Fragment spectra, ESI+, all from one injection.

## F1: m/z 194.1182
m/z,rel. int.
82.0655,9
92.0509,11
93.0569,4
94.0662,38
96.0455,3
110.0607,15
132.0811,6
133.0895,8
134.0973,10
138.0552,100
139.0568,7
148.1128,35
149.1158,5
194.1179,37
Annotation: C11H16NO2+; most likely C11H15NO2 as [M+H]+. No structure assigned. (p = 0.92). Observed at 4.3 min.
Annotated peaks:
194.1179 C11H16NO2+ (precursor)
148.1128 C10H14N+
138.0552 C7H8NO2+
134.0973 C9H12N+
132.0811 C9H10N+
110.0607 C6H8NO+
94.0662 C6H8N+
82.0655 C5H8N+

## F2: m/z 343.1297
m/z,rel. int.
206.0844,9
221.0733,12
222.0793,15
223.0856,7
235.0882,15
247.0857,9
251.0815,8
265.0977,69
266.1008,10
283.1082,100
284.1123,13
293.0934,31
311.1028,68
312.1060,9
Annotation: C18H19N2O5+; most likely C18H18N2O5 as [M+H]+. No structure assigned. (p = 0.91). Observed at 4.3 min.
Annotated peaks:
311.1028 C17H15N2O4+
293.0934 C17H13N2O3+
283.1082 C16H15N2O3+
265.0977 C16H13N2O2+
251.0815 C15H11N2O2+
235.0882 C15H11N2O+
222.0793 C14H10N2O+•

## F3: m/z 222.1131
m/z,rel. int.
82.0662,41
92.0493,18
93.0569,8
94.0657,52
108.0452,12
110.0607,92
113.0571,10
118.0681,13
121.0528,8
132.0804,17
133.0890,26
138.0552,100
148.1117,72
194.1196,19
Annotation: C12H16NO3+; most likely C12H15NO3 as [M+H]+. No structure assigned. (p = 0.95). Observed at 4.4 min.
Annotated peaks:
148.1117 C10H14N+
138.0552 C7H8NO2+
133.0890 C9H11N+•
132.0804 C9H10N+
110.0607 C6H8NO+
108.0452 C6H6NO+
94.0657 C6H8N+
92.0493 C6H6N+
82.0662 C5H8N+

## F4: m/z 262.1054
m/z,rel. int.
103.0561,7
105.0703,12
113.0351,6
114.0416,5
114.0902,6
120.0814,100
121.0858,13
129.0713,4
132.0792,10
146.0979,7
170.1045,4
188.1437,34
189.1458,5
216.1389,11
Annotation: Composition C12H17NNaO4+; not identified further. This ion alone may not settle the call. (p = 0.90). Observed at 4.4 min.
Annotated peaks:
132.0792 C7H11NNa+
129.0713 C10H9+
120.0814 C8H10N+
105.0703 C8H9+

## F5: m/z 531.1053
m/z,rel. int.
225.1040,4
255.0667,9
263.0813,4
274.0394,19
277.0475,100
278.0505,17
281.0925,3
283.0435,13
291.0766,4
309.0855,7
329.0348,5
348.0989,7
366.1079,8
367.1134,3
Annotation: Composition C30H20NaO8+; not identified further. (p = 0.99). Observed at 4.4 min.
Annotated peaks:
277.0475 C15H10NaO4+
255.0667 C15H11O4+

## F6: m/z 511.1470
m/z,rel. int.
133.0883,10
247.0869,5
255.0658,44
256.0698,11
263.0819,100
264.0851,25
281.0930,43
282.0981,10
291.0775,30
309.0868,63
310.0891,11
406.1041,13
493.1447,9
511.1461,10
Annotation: Unknown. Observed at 4.4 min.

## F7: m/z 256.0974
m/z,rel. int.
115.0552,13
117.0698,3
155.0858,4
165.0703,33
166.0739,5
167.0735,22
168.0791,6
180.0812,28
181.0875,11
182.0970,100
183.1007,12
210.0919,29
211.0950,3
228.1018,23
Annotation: C15H14NO3+; most likely C15H13NO3 as [M+H]+. No structure assigned. (p = 0.98). Observed at 4.5 min.
Annotated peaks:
228.1018 C14H14NO2+
210.0919 C14H12NO+
182.0970 C13H12N+
180.0812 C13H10N+
167.0735 C12H9N+•
165.0703 C13H9+
115.0552 C9H7+
Candidates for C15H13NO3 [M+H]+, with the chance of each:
41% O=Cc1ccc2n1C(Cc1ccccc1)C(=O)OC2
4% O=C(O)Cc1cc2c([nH]1)C(=O)c1ccccc1CC2
55% not listed

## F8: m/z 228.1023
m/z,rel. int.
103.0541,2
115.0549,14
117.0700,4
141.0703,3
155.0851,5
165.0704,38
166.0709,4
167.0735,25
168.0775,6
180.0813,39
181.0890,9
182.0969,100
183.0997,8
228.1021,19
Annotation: Composition C14H14NO2+; not identified further. (p = 1.00) Co-elutes with F7, which gives this ion as a fragment: possibly formed in the source. Observed at 4.5 min.
Annotated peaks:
228.1021 C14H14NO2+ (precursor)
182.0969 C13H12N+
180.0813 C13H10N+
167.0735 C12H9N+•
165.0704 C13H9+
155.0851 C12H11+
117.0700 C9H9+
115.0549 C9H7+

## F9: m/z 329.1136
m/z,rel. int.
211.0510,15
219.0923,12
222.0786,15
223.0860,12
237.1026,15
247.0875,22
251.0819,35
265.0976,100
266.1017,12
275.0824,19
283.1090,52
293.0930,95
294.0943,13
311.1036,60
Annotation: C17H17N2O5+; most likely C17H16N2O5 as [M+H]+. No structure assigned. Class: Harmala alkaloids. (p = 0.99). Observed at 4.5 min.
Annotated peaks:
311.1036 C17H15N2O4+
293.0930 C17H13N2O3+
283.1090 C16H15N2O3+
275.0824 C17H11N2O2+
265.0976 C16H13N2O2+
251.0819 C15H11N2O2+
247.0875 C16H11N2O+
237.1026 C15H13N2O+
222.0786 C14H10N2O+•
219.0923 C15H11N2+
211.0510 C12H7N2O2+
Candidates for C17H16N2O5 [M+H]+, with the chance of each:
17% O=C(O)c1cc2c([nH]c3ccccc32)c(C(=O)CCC(O)CO)n1 (in silico)
83% not listed

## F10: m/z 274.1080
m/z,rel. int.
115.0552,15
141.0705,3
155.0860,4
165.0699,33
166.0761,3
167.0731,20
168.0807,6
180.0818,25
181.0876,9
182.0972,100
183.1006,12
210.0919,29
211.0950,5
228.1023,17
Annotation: C15H16NO4+; most likely C15H15NO4 as [M+H]+. No structure assigned. (p = 0.93). Observed at 4.5 min.
Annotated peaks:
228.1023 C14H14NO2+
210.0919 C14H12NO+
182.0972 C13H12N+
180.0818 C13H10N+
168.0807 C12H10N+
167.0731 C12H9N+•
165.0699 C13H9+
155.0860 C12H11+
115.0552 C9H7+

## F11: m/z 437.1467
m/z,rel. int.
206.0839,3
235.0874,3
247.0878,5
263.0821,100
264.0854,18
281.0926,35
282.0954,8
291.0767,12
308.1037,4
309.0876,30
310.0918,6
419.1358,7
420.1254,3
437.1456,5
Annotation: C22H21N4O6+; most likely C22H20N4O6 as [M+H]+. No structure assigned. (p = 0.98). Observed at 4.5 min.
Annotated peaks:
437.1456 C22H21N4O6+ (precursor)
419.1358 C22H19N4O5+
309.0876 C17H13N2O4+
291.0767 C17H11N2O3+
281.0926 C16H13N2O3+
263.0821 C16H11N2O2+
247.0878 C16H11N2O+
Candidates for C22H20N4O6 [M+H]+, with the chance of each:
22% NC(=O)CCC(NC(=O)c1cc2c([nH]c3ccccc32)c(-c2ccc(CO)o2)n1)C(=O)O (in silico)
78% not listed

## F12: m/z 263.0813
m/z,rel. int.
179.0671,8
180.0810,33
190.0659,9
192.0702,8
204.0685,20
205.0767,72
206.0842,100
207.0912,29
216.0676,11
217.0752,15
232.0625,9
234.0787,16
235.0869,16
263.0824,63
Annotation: C16H11N2O2+; most likely C16H10N2O2 as [M+H]+. No structure assigned. (p = 0.95). Observed at 4.6 min.
Annotated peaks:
263.0824 C16H11N2O2+ (precursor)
235.0869 C15H11N2O+
234.0787 C15H10N2O+•
206.0842 C14H10N2+•
205.0767 C14H9N2+
204.0685 C14H8N2+•
190.0659 C14H8N+
180.0810 C13H10N+
Candidates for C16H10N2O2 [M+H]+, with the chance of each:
35% Styelsamine C, O=Cc1cc(O)c2nccc3c2c1Nc1ccccc1-3
7% 3,8-dihydroindolo[7,6-g]indole-1,6-dicarbaldehyde, O=Cc1c[nH]c2c1ccc1c2ccc2c(C=O)c[nH]c21
6% 2,3-bis(furan-2-yl)quinoxaline, c1coc(-c2nc3ccccc3nc2-c2ccco2)c1
52% not listed

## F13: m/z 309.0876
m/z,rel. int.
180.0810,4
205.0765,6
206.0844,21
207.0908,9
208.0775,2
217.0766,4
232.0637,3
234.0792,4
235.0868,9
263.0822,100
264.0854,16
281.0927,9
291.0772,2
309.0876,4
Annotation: Composition C17H13N2O4+; not identified further. (p = 1.00) Co-elutes with F11, which gives this ion as a fragment: possibly formed in the source. Observed at 4.6 min.
Annotated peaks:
309.0876 C17H13N2O4+ (precursor)
281.0927 C16H13N2O3+
263.0822 C16H11N2O2+
235.0868 C15H11N2O+
206.0844 C14H10N2+•
205.0765 C14H9N2+
180.0810 C13H10N+

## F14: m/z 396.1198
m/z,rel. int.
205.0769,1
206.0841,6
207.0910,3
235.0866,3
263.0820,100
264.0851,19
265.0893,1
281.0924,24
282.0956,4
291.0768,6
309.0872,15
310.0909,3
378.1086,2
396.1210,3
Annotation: C20H18N3O6+; most likely C20H17N3O6 as [M+H]+. No structure assigned. (p = 0.91). Observed at 4.6 min.
Annotated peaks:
396.1210 C20H18N3O6+ (precursor)
309.0872 C17H13N2O4+
291.0768 C17H11N2O3+
281.0924 C16H13N2O3+
263.0820 C16H11N2O2+
Candidates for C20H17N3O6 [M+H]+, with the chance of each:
20% O=C(NC(CO)C(=O)O)c1cc2c([nH]c3ccccc32)c(-c2ccc(CO)o2)n1 (in silico)
80% not listed

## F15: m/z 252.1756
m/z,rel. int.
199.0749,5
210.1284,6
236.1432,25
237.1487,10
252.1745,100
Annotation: Composition C18H22N+; not identified further. (p = 0.96). Observed at 4.6 min.
Annotated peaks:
252.1745 C18H22N+ (precursor)
236.1432 C17H18N+
210.1284 C15H16N+

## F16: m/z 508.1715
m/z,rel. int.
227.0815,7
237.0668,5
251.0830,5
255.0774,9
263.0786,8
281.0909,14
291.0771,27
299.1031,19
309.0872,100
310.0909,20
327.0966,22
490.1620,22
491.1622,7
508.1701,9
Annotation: C26H26N3O8+; most likely C26H25N3O8 as [M+H]+. No structure assigned. (p = 0.97). Observed at 4.7 min.
Annotated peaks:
508.1701 C26H26N3O8+ (precursor)
490.1620 C26H24N3O7+
327.0966 C14H17NO8+•
309.0872 C17H13N2O4+
299.1031 C16H15N2O4+
291.0771 C17H11N2O3+
281.0909 C13H15NO6+•
255.0774 C14H11N2O3+
251.0830 C15H11N2O2+
237.0668 C14H9N2O2+
227.0815 C13H11N2O2+

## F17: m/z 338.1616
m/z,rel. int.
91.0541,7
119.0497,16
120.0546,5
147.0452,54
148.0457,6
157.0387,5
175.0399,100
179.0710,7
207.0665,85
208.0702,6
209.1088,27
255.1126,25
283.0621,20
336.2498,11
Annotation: Composition C17H24NO6+; not identified further. (p = 1.00). Observed at 4.7 min.
Annotated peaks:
207.0665 C11H11O4+
179.0710 C10H11O3+
175.0399 C10H7O3+
147.0452 C9H7O2+
119.0497 C8H7O+
91.0541 C7H7+

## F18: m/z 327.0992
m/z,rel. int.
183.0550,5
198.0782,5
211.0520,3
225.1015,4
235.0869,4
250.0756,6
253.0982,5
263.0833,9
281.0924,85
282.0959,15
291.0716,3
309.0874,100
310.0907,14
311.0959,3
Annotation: C17H15N2O5+; most likely C17H14N2O5 as [M+H]+. No structure assigned. (p = 0.98). Observed at 4.7 min.
Annotated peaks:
309.0874 C17H13N2O4+
281.0924 C16H13N2O3+
263.0833 C16H11N2O2+
253.0982 C15H13N2O2+
235.0869 C15H11N2O+
183.0550 C11H7N2O+

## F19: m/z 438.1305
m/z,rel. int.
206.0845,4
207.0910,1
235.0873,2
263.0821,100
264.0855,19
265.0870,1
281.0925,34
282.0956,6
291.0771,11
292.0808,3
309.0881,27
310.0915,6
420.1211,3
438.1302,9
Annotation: C22H20N3O7+; most likely C22H19N3O7 as [M+H]+. No structure assigned. Class: Carboxylic acids and derivatives. (p = 0.95). Observed at 4.7 min.
Annotated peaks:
438.1302 C22H20N3O7+ (precursor)
309.0881 C17H13N2O4+
291.0771 C17H11N2O3+
281.0925 C16H13N2O3+
263.0821 C16H11N2O2+
Candidates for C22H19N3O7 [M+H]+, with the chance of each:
21% O=C(O)CCC(NC(=O)c1cc2c([nH]c3ccccc32)c(-c2ccc(CO)o2)n1)C(=O)O (in silico)
79% not listed

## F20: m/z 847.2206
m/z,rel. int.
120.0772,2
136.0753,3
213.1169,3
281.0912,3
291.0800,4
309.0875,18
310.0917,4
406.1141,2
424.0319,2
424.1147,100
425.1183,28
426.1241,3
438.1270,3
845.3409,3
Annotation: Unassigned. Observed at 4.7 min.

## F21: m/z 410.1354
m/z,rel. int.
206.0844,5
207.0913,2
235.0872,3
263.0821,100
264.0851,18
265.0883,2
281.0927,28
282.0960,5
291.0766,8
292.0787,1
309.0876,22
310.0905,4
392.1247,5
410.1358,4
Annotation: C21H20N3O6+; most likely C21H19N3O6 as [M+H]+. No structure assigned. (p = 0.95). Observed at 4.8 min.
Annotated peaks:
410.1358 C21H20N3O6+ (precursor)
392.1247 C21H18N3O5+
309.0876 C17H13N2O4+
291.0766 C17H11N2O3+
281.0927 C16H13N2O3+
263.0821 C16H11N2O2+
Candidates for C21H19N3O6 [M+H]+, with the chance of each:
16% CC(O)C(NC(=O)c1cc2c([nH]c3ccccc32)c(-c2ccc(CO)o2)n1)C(=O)O (in silico)
84% not listed

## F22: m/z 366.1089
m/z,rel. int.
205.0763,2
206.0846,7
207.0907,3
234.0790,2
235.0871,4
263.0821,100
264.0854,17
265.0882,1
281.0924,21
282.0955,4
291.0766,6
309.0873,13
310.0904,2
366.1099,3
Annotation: C19H16N3O5+; most likely C19H15N3O5 as [M+H]+. No structure assigned. (p = 0.96). Observed at 4.8 min.
Annotated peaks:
366.1099 C19H16N3O5+ (precursor)
309.0873 C17H13N2O4+
291.0766 C17H11N2O3+
281.0924 C16H13N2O3+
263.0821 C16H11N2O2+
Candidates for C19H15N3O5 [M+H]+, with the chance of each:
18% O=C(O)CNC(=O)c1cc2c([nH]c3ccccc32)c(-c2ccc(CO)o2)n1 (in silico)
82% not listed

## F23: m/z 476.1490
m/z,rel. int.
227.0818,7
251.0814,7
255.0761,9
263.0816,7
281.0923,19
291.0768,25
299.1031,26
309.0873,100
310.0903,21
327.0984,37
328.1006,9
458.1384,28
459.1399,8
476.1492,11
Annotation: C22H26N3O7S+; most likely C22H25N3O7S as [M+H]+. No structure assigned. (p = 0.99). Observed at 4.8 min.
Annotated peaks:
476.1492 C22H26N3O7S+ (precursor)
458.1384 C22H24N3O6S+
327.0984 C17H15N2O5+
309.0873 C17H13N2O4+
299.1031 C16H15N2O4+
291.0768 C17H11N2O3+
281.0923 C16H13N2O3+
263.0816 C16H11N2O2+
251.0814 C15H11N2O2+
227.0818 C13H11N2O2+

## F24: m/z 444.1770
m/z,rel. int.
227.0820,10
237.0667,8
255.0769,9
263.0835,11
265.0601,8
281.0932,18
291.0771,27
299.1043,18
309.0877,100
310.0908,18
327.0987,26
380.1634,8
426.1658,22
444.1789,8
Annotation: C22H26N3O7+; most likely C22H25N3O7 as [M+H]+. No structure assigned. Class: Harmala alkaloids. (p = 0.95). Observed at 4.9 min.
Annotated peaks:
444.1789 C22H26N3O7+ (precursor)
426.1658 C22H24N3O6+
327.0987 C17H15N2O5+
309.0877 C17H13N2O4+
299.1043 C16H15N2O4+
281.0932 C16H13N2O3+
255.0769 C14H11N2O3+
237.0667 C14H9N2O2+
227.0820 C13H11N2O2+

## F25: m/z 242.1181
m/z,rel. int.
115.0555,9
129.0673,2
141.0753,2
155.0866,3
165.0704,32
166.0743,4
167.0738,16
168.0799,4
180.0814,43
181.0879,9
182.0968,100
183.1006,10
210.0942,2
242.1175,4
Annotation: C15H16NO2+; most likely C15H15NO2 as [M+H]+. No structure assigned. (p = 0.94). Observed at 4.9 min.
Annotated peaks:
242.1175 C15H16NO2+ (precursor)
182.0968 C13H12N+
180.0814 C13H10N+
167.0738 C12H9N+•
165.0704 C13H9+
115.0555 C9H7+

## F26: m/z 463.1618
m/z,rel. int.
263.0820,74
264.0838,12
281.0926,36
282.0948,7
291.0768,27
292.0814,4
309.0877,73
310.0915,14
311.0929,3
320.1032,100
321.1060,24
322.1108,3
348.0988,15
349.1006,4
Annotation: C24H23N4O6+; most likely C24H22N4O6 as [M+H]+. No structure assigned. (p = 0.92). Observed at 4.9 min.
Annotated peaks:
348.0988 C19H14N3O4+
320.1032 C18H14N3O3+
309.0877 C17H13N2O4+
291.0768 C17H11N2O3+
281.0926 C16H13N2O3+
263.0820 C16H11N2O2+
Candidates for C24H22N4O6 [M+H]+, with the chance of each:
20% O=C(NCC(=O)N1CCCC1C(=O)O)c1cc2c([nH]c3ccccc32)c(-c2ccc(CO)o2)n1 (in silico)
80% not listed

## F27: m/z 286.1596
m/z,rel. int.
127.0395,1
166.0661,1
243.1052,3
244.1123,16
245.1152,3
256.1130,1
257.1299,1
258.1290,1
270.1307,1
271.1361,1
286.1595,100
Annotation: C21H20N+; most likely C21H19N as [M+H]+. No structure assigned. Class: Indoles and derivatives. (p = 0.88). Observed at 5.0 min.
Annotated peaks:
286.1595 C21H20N+ (precursor)
258.1290 C19H16N+
256.1130 C19H14N+
244.1123 C18H14N+
243.1052 C18H13N+•

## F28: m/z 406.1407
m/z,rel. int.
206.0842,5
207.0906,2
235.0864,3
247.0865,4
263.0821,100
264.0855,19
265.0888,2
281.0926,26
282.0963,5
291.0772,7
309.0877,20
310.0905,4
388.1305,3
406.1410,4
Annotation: C22H20N3O5+; most likely C22H19N3O5 as [M+H]+. No structure assigned. (p = 0.98). Observed at 5.0 min.
Annotated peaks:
406.1410 C22H20N3O5+ (precursor)
309.0877 C17H13N2O4+
291.0772 C17H11N2O3+
281.0926 C16H13N2O3+
263.0821 C16H11N2O2+
Candidates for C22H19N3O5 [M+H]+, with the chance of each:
21% O=C(O)C1CCCN1C(=O)c1cc2c([nH]c3ccccc32)c(-c2ccc(CO)o2)n1 (in silico)
79% not listed

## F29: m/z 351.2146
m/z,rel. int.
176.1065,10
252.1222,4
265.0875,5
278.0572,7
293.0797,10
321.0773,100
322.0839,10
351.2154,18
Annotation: No annotation. Observed at 5.0 min.

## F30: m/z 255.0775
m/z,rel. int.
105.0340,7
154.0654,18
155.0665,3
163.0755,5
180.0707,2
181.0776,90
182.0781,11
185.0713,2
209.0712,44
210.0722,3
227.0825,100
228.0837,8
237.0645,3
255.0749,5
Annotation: C14H11N2O3+; most likely C14H10N2O3 as [M+H]+. No structure assigned. (p = 1.00). Observed at 5.0 min.
Annotated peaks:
255.0749 C14H11N2O3+ (precursor)
227.0825 C13H11N2O2+
209.0712 C13H9N2O+
181.0776 C12H9N2+
154.0654 C11H8N+
105.0340 C7H5O+
Candidates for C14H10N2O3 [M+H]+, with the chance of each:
15% 9H-Pyrido(3,4-b)indole-3-carboxylic acid, 1-acetyl-, CC(=O)c1nc(C(=O)O)cc2c1[nH]c1ccccc12
10% O=C(O)c1cc2c([nH]c3ccccc32)c(C=CO)n1 (in silico)
75% not listed

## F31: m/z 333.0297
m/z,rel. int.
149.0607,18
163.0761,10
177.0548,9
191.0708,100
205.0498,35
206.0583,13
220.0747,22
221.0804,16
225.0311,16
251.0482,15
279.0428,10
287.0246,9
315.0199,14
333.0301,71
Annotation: Level 2: 3-(3,3-dichloro-2-hydroxypropyl)-6,8-dimethoxyisochromen-1-one | C14H14Cl2O5 | [M+H]+ | COc1cc(OC)c2c(=O)oc(CC(O)C(Cl)Cl)cc2c1. Observed at 5.1 min.
Annotated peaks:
333.0301 C14H15Cl2O5+ (precursor)
315.0199 C14H13Cl2O4+
287.0246 C13H13Cl2O3+
279.0428 C14H12ClO4+
251.0482 C13H12ClO3+
225.0311 C11H10ClO3+
206.0583 C11H10O4+•
205.0498 C11H9O4+
191.0708 C11H11O3+
177.0548 C10H9O3+
163.0761 C10H11O2+
149.0607 C9H9O2+

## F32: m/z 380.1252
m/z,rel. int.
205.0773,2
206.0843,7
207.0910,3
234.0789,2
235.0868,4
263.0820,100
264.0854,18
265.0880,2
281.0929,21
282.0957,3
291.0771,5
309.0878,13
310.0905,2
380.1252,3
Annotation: C20H18N3O5+; most likely C20H17N3O5 as [M+H]+. No structure assigned. (p = 0.95). Observed at 5.1 min.
Annotated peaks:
380.1252 C20H18N3O5+ (precursor)
309.0878 C17H13N2O4+
291.0771 C17H11N2O3+
281.0929 C16H13N2O3+
263.0820 C16H11N2O2+
235.0868 C15H11N2O+
Candidates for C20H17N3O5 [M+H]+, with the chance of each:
20% CC(NC(=O)c1cc2c([nH]c3ccccc32)c(-c2ccc(CO)o2)n1)C(=O)O (in silico)
80% not listed

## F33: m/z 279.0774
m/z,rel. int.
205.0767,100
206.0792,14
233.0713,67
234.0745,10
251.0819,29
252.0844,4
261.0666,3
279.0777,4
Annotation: C16H11N2O3+; most likely C16H10N2O3 as [M+H]+. No structure assigned. (p = 0.99). Observed at 5.1 min.
Annotated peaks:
279.0777 C16H11N2O3+ (precursor)
251.0819 C15H11N2O2+
233.0713 C15H9N2O+
205.0767 C14H9N2+
Candidates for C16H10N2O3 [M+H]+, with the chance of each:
17% 1-(furan-3-yl)-9H-pyrido[3,4-b]indole-3-carboxylic acid, O=C(O)c1cc2c([nH]c3ccccc32)c(-c2ccoc2)n1
15% Dehydroxymethylflazine, O=C(O)c1cc2c([nH]c3ccccc32)c(-c2ccco2)n1
68% not listed

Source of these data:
Source given for the study: food fermentation metagenome
Instrument: maXis
Preparation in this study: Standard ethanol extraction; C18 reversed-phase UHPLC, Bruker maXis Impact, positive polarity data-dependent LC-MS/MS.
Material: Miso_fermented_soybean_paste
Extract: ethanol
Dose: 10 uL injection
Method: maXis Impact, C18 RP-UHPLC, positive mode LC-MS/MS
Food description: Organic Traditional Red Miso - Miso Master Organic - miso paste (very brown)
Title: GFOP - Food - Plate4 fermented
